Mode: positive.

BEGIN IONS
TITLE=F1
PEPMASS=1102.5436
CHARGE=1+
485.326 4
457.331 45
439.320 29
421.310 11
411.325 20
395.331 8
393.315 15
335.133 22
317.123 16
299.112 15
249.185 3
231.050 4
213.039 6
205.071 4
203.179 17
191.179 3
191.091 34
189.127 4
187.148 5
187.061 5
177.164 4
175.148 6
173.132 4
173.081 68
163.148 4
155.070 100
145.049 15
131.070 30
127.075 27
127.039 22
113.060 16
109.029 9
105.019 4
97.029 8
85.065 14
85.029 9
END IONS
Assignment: Ion C53H84NO23+, likely [M+NH4]+ of C53H80O23; structure open. Retention time: 378 s.
Assigned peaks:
  457.331 = C29H45O4+
  439.320 = C29H43O3+
  421.310 = C29H41O2+
  411.325 = C28H43O2+
  395.331 = C28H43O+
  393.315 = C28H41O+
  335.133 = C14H23O9+
  317.123 = C14H21O8+
  299.112 = C14H19O7+
  231.050 = C9H11O7+
  213.039 = C9H9O6+
  203.179 = C15H23+
  191.091 = C8H15O5+
  187.148 = C14H19+
  187.061 = C8H11O5+
  175.148 = C13H19+
  173.132 = C13H17+
  173.081 = C8H13O4+
  155.070 = C8H11O3+
  145.049 = C6H9O4+
  131.070 = C6H11O3+
  127.075 = C7H11O2+
  127.039 = C6H7O3+
  113.060 = C6H9O2+
  109.029 = C6H5O2+
  97.029 = C5H5O2+
  85.065 = C5H9O+
  85.029 = C4H5O2+

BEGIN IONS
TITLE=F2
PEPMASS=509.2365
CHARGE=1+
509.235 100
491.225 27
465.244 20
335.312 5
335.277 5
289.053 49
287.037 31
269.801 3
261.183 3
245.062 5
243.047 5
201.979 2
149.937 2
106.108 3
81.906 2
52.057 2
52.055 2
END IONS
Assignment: Ion C24H38NaO10+, likely [M+Na]+ of C24H38O10; structure open. Retention time: 377 s.
Assigned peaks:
  509.235 = C24H38NaO10+ (precursor)
  491.225 = C24H36NaO9+ loss of H2O
  289.053 = C9H14NaO9+
  287.037 = C9H12NaO9+
  261.183 = C15H26NaO2+
  245.062 = C8H14NaO7+
  243.047 = C8H12NaO7+

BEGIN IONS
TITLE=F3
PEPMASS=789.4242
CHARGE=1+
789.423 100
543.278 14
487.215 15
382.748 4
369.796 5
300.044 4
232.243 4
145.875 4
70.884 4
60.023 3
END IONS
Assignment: Unknown. Retention time: 384 s.

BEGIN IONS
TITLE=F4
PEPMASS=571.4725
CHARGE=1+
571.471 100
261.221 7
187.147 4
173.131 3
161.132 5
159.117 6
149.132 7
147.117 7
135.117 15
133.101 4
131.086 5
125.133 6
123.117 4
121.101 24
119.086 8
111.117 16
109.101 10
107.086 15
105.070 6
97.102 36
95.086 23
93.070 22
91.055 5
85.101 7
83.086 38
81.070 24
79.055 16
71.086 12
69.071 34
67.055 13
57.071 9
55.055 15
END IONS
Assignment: Ion formula C37H63O4+; adduct and structure open. Retention time: 383 s.
Assigned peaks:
  571.471 = C37H63O4+ (precursor)
  261.221 = C18H29O+
  161.132 = C12H17+
  159.117 = C12H15+
  149.132 = C11H17+
  147.117 = C11H15+
  135.117 = C10H15+
  133.101 = C10H13+
  131.086 = C10H11+
  125.133 = C9H17+
  123.117 = C9H15+
  121.101 = C9H13+
  119.086 = C9H11+
  111.117 = C8H15+
  109.101 = C8H13+
  107.086 = C8H11+
  105.070 = C8H9+
  97.102 = C7H13+
  95.086 = C7H11+
  93.070 = C7H9+
  91.055 = C7H7+
  85.101 = C6H13+
  83.086 = C6H11+
  81.070 = C6H9+
  79.055 = C6H7+
  71.086 = C5H11+
  69.071 = C5H9+
  67.055 = C5H7+
  57.071 = C4H9+
  55.055 = C4H7+

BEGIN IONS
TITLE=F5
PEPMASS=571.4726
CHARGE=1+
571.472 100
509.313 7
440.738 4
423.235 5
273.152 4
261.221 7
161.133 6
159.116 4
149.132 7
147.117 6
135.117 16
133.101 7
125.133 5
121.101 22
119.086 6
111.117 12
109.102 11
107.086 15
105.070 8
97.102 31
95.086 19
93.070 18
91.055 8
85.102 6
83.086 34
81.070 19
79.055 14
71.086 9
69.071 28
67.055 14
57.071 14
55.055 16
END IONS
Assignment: Ion formula C37H63O4+; adduct and structure open. Likely class: Glycerolipids. Retention time: 377 s.
Assigned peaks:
  571.472 = C37H63O4+ (precursor)
  261.221 = C18H29O+
  161.133 = C12H17+
  159.116 = C12H15+
  149.132 = C11H17+
  147.117 = C11H15+
  135.117 = C10H15+
  133.101 = C10H13+
  125.133 = C9H17+
  121.101 = C9H13+
  119.086 = C9H11+
  111.117 = C8H15+
  109.102 = C8H13+
  107.086 = C8H11+
  105.070 = C8H9+
  97.102 = C7H13+
  95.086 = C7H11+
  93.070 = C7H9+
  91.055 = C7H7+
  85.102 = C6H13+
  83.086 = C6H11+
  81.070 = C6H9+
  79.055 = C6H7+
  71.086 = C5H11+
  69.071 = C5H9+
  67.055 = C5H7+
  57.071 = C4H9+
  55.055 = C4H7+

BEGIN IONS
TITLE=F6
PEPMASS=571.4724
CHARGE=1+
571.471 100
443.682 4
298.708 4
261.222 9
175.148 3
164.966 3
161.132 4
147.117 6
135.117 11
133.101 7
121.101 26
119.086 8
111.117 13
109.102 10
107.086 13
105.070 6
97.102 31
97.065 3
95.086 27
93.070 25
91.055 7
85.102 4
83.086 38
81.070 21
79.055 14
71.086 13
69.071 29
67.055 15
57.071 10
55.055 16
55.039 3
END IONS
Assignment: Ion formula C37H63O4+; adduct and structure open. Retention time: 381 s.
Assigned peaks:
  571.471 = C37H63O4+ (precursor)
  261.222 = C18H29O+
  175.148 = C13H19+
  147.117 = C11H15+
  135.117 = C10H15+
  133.101 = C10H13+
  121.101 = C9H13+
  119.086 = C9H11+
  111.117 = C8H15+
  109.102 = C8H13+
  107.086 = C8H11+
  105.070 = C8H9+
  97.102 = C7H13+
  97.065 = C6H9O+
  95.086 = C7H11+
  93.070 = C7H9+
  91.055 = C7H7+
  85.102 = C6H13+
  83.086 = C6H11+
  81.070 = C6H9+
  79.055 = C6H7+
  71.086 = C5H11+
  69.071 = C5H9+
  67.055 = C5H7+
  57.071 = C4H9+
  55.055 = C4H7+

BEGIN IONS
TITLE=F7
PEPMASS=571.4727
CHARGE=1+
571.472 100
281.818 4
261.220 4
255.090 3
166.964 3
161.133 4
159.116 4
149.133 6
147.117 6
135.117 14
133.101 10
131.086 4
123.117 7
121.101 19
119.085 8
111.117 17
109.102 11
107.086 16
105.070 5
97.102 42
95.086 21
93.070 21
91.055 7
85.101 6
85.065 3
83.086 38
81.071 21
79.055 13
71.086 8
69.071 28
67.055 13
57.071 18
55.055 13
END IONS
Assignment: Ion formula C37H63O4+; adduct and structure open. Retention time: 382 s.
Assigned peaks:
  571.472 = C37H63O4+ (precursor)
  161.133 = C12H17+
  159.116 = C12H15+
  149.133 = C11H17+
  147.117 = C11H15+
  135.117 = C10H15+
  133.101 = C10H13+
  131.086 = C10H11+
  123.117 = C9H15+
  121.101 = C9H13+
  119.085 = C9H11+
  111.117 = C8H15+
  109.102 = C8H13+
  107.086 = C8H11+
  105.070 = C8H9+
  97.102 = C7H13+
  95.086 = C7H11+
  93.070 = C7H9+
  91.055 = C7H7+
  85.101 = C6H13+
  85.065 = C5H9O+
  83.086 = C6H11+
  81.071 = C6H9+
  79.055 = C6H7+
  71.086 = C5H11+
  69.071 = C5H9+
  67.055 = C5H7+
  57.071 = C4H9+
  55.055 = C4H7+

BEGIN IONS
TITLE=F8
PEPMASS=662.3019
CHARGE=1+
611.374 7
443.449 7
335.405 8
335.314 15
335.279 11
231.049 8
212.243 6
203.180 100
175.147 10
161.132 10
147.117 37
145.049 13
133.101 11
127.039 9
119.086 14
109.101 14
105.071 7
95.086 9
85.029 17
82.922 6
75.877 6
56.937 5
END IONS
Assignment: Ion C30H48NO15+, likely [M+NH4]+ of C30H44O15; structure open. Retention time: 385 s.
Assigned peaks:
  335.279 = C18H39O5+
  231.049 = C9H11O7+
  203.180 = C15H23+
  161.132 = C12H17+
  147.117 = C11H15+
  145.049 = C6H9O4+
  133.101 = C10H13+
  127.039 = C6H7O3+
  119.086 = C9H11+
  109.101 = C8H13+
  105.071 = C8H9+
  95.086 = C7H11+
  85.029 = C4H5O2+

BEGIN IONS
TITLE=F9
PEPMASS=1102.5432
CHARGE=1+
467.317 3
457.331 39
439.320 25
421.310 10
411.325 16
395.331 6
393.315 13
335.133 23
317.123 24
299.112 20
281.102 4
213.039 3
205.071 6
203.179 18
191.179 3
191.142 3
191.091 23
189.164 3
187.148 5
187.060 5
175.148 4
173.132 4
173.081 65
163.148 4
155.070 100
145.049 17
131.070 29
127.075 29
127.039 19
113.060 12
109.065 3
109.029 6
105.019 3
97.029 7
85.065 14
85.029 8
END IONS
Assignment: Ion C53H84NO23+, likely [M+NH4]+ of C53H80O23; structure open. Retention time: 385 s.
Assigned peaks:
  457.331 = C29H45O4+
  439.320 = C29H43O3+
  421.310 = C29H41O2+
  411.325 = C28H43O2+
  395.331 = C28H43O+
  393.315 = C28H41O+
  335.133 = C14H23O9+
  317.123 = C14H21O8+
  299.112 = C14H19O7+
  205.071 = C8H13O6+
  203.179 = C15H23+
  191.091 = C8H15O5+
  187.148 = C14H19+
  187.060 = C8H11O5+
  175.148 = C13H19+
  173.081 = C8H13O4+
  155.070 = C8H11O3+
  145.049 = C6H9O4+
  131.070 = C6H11O3+
  127.075 = C7H11O2+
  127.039 = C6H7O3+
  113.060 = C6H9O2+
  109.029 = C6H5O2+
  97.029 = C5H5O2+
  85.065 = C5H9O+
  85.029 = C4H5O2+

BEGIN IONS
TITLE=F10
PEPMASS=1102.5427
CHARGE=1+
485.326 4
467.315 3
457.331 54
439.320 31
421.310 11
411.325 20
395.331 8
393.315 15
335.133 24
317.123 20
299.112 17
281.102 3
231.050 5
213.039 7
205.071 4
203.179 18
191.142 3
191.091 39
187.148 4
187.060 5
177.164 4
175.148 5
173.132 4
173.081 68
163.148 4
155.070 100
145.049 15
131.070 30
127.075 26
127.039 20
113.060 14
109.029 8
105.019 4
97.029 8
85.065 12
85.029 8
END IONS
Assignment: Ion C53H84NO23+, likely [M+NH4]+ of C53H80O23; structure open. Retention time: 379 s.
Assigned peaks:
  457.331 = C29H45O4+
  439.320 = C29H43O3+
  421.310 = C29H41O2+
  411.325 = C28H43O2+
  395.331 = C28H43O+
  393.315 = C28H41O+
  335.133 = C14H23O9+
  317.123 = C14H21O8+
  299.112 = C14H19O7+
  231.050 = C9H11O7+
  213.039 = C9H9O6+
  203.179 = C15H23+
  191.091 = C8H15O5+
  187.148 = C14H19+
  187.060 = C8H11O5+
  175.148 = C13H19+
  173.081 = C8H13O4+
  155.070 = C8H11O3+
  145.049 = C6H9O4+
  131.070 = C6H11O3+
  127.075 = C7H11O2+
  127.039 = C6H7O3+
  113.060 = C6H9O2+
  109.029 = C6H5O2+
  105.019 = C3H5O4+
  97.029 = C5H5O2+
  85.065 = C5H9O+
  85.029 = C4H5O2+

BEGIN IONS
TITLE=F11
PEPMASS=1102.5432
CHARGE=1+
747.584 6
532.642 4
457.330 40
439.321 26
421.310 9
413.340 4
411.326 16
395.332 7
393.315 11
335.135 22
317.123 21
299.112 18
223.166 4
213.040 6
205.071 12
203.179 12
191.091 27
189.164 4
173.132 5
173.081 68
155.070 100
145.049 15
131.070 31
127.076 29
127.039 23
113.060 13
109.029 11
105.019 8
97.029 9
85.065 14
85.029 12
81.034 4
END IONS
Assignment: Ion C53H84NO23+, likely [M+NH4]+ of C53H80O23; structure open. Retention time: 382 s.
Assigned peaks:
  457.330 = C29H45O4+
  439.321 = C29H43O3+
  421.310 = C29H41O2+
  411.326 = C28H43O2+
  395.332 = C28H43O+
  393.315 = C28H41O+
  335.135 = C14H23O9+
  317.123 = C14H21O8+
  299.112 = C14H19O7+
  213.040 = C9H9O6+
  205.071 = C8H13O6+
  203.179 = C15H23+
  191.091 = C8H15O5+
  189.164 = C14H21+
  173.132 = C13H17+
  173.081 = C8H13O4+
  155.070 = C8H11O3+
  145.049 = C6H9O4+
  131.070 = C6H11O3+
  127.076 = C7H11O2+
  127.039 = C6H7O3+
  113.060 = C6H9O2+
  109.029 = C6H5O2+
  105.019 = C3H5O4+
  97.029 = C5H5O2+
  85.065 = C5H9O+
  85.029 = C4H5O2+
  81.034 = C5H5O+

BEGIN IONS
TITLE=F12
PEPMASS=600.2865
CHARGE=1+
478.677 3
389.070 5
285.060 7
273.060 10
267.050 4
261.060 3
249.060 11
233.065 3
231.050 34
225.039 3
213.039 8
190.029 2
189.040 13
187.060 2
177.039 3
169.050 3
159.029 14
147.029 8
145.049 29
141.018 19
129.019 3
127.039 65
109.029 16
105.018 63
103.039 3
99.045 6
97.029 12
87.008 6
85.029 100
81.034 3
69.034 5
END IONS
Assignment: Ion C25H46NO15+, likely [M+NH4]+ of C25H42O15; structure open. Retention time: 377 s.
Assigned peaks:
  285.060 = C12H13O8+
  273.060 = C11H13O8+
  267.050 = C12H11O7+
  249.060 = C9H13O8+
  231.050 = C9H11O7+
  213.039 = C9H9O6+
  189.040 = C7H9O6+
  159.029 = C6H7O5+
  147.029 = C5H7O5+
  145.049 = C6H9O4+
  141.018 = C6H5O4+
  127.039 = C6H7O3+
  109.029 = C6H5O2+
  105.018 = C3H5O4+
  99.045 = C5H7O2+
  97.029 = C5H5O2+
  87.008 = C3H3O3+
  85.029 = C4H5O2+
  69.034 = C4H5O+

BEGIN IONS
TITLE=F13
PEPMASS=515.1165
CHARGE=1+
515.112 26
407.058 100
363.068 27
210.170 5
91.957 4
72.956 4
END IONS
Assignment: Ion formula C23H24NaO12+; adduct and structure open. Retention time: 376 s.
Assigned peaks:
  515.112 = C23H24NaO12+ (precursor)
  407.058 = C16H16NaO11+
  363.068 = C15H16NaO9+

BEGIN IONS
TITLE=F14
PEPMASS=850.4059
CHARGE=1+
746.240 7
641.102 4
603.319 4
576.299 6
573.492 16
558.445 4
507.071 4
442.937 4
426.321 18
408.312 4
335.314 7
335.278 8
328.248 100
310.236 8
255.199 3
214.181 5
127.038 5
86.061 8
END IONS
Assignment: Unknown. Retention time: 381 s.

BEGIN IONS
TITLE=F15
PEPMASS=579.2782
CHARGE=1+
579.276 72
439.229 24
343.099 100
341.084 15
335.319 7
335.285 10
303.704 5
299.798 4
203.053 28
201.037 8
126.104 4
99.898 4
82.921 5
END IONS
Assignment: Ion C28H44NaO11+, likely [M+Na]+ of C28H44O11; structure open. Retention time: 377 s.
Assigned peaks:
  579.276 = C28H44NaO11+ (precursor)
  439.229 = C21H36NaO8+
  343.099 = C13H20NaO9+
  341.084 = C13H18NaO9+
  203.053 = C6H12NaO6+
  201.037 = C6H10NaO6+

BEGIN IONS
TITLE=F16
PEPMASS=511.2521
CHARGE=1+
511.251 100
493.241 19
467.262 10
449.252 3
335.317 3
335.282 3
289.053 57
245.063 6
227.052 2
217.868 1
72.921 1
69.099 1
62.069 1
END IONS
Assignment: Ion C24H40NaO10+, likely [M+Na]+ of C24H40O10; structure open. Retention time: 378 s.
Assigned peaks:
  511.251 = C24H40NaO10+ (precursor)
  493.241 = C24H38NaO9+ loss of H2O
  467.262 = C23H40NaO8+ loss of CO2
  449.252 = C23H38NaO7+ loss of CH2O3
  289.053 = C9H14NaO9+
  245.063 = C8H14NaO7+

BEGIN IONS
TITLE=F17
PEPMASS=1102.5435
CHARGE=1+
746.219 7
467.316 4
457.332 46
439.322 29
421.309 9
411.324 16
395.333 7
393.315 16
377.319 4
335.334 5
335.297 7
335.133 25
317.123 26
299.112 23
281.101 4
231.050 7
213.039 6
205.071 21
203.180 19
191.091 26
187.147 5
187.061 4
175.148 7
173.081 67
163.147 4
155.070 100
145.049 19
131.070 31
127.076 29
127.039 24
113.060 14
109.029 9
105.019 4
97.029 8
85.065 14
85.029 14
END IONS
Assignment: Ion C53H84NO23+, likely [M+NH4]+ of C53H80O23; structure open. Retention time: 384 s.
Assigned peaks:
  457.332 = C29H45O4+
  439.322 = C29H43O3+
  421.309 = C29H41O2+
  411.324 = C28H43O2+
  395.333 = C28H43O+
  393.315 = C28H41O+
  335.133 = C14H23O9+
  317.123 = C14H21O8+
  299.112 = C14H19O7+
  231.050 = C9H11O7+
  213.039 = C9H9O6+
  205.071 = C8H13O6+
  203.180 = C15H23+
  191.091 = C8H15O5+
  187.061 = C8H11O5+
  175.148 = C13H19+
  173.081 = C8H13O4+
  155.070 = C8H11O3+
  145.049 = C6H9O4+
  131.070 = C6H11O3+
  127.076 = C7H11O2+
  127.039 = C6H7O3+
  113.060 = C6H9O2+
  109.029 = C6H5O2+
  97.029 = C5H5O2+
  85.065 = C5H9O+
  85.029 = C4H5O2+

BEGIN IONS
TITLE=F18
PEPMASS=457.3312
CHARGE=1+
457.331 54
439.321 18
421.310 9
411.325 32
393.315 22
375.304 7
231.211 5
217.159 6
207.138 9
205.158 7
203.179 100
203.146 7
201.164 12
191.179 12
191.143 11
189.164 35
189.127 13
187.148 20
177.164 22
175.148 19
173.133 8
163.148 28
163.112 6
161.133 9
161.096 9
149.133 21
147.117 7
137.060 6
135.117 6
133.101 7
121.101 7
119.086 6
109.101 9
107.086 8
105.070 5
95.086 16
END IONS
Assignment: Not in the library, but it fragments like Maslinic acid (CC1(C)CCC2(C(=O)O)CCC3(C)C(=CCC4C5(C)CC(O)C(O)C(C)(C)C5CCC43C)C2C1) offset by -16.0313 = -CH4. 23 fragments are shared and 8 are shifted. That gives C29H44O4 ([M+H]+). The formula is firmer than the structure. Retention time: 379 s.
Assigned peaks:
  457.331 = C29H45O4+ (precursor)
  421.310 = C29H41O2+ loss of 2 H2O
  411.325 = C28H43O2+ loss of CH2O2
  393.315 = C28H41O+ loss of CH2O2 + H2O
  375.304 = C28H39+ loss of CH6O4
  205.158 = C14H21O+
  203.179 = C15H23+
  201.164 = C15H21+
  191.179 = C14H23+
  191.143 = C13H19O+
  189.164 = C14H21+
  189.127 = C13H17O+
  187.148 = C14H19+
  177.164 = C13H21+
  175.148 = C13H19+
  173.133 = C13H17+
  163.148 = C12H19+
  163.112 = C11H15O+
  161.133 = C12H17+
  149.133 = C11H17+
  147.117 = C11H15+
  135.117 = C10H15+
  133.101 = C10H13+
  121.101 = C9H13+
  119.086 = C9H11+
  109.101 = C8H13+
  107.086 = C8H11+
  105.070 = C8H9+
  95.086 = C7H11+

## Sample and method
Species: Symphyotrichum dumosum
MS platform: Orbitrap Fusion
Material: leaf
Setting: botanical garden, adult live plants
Study: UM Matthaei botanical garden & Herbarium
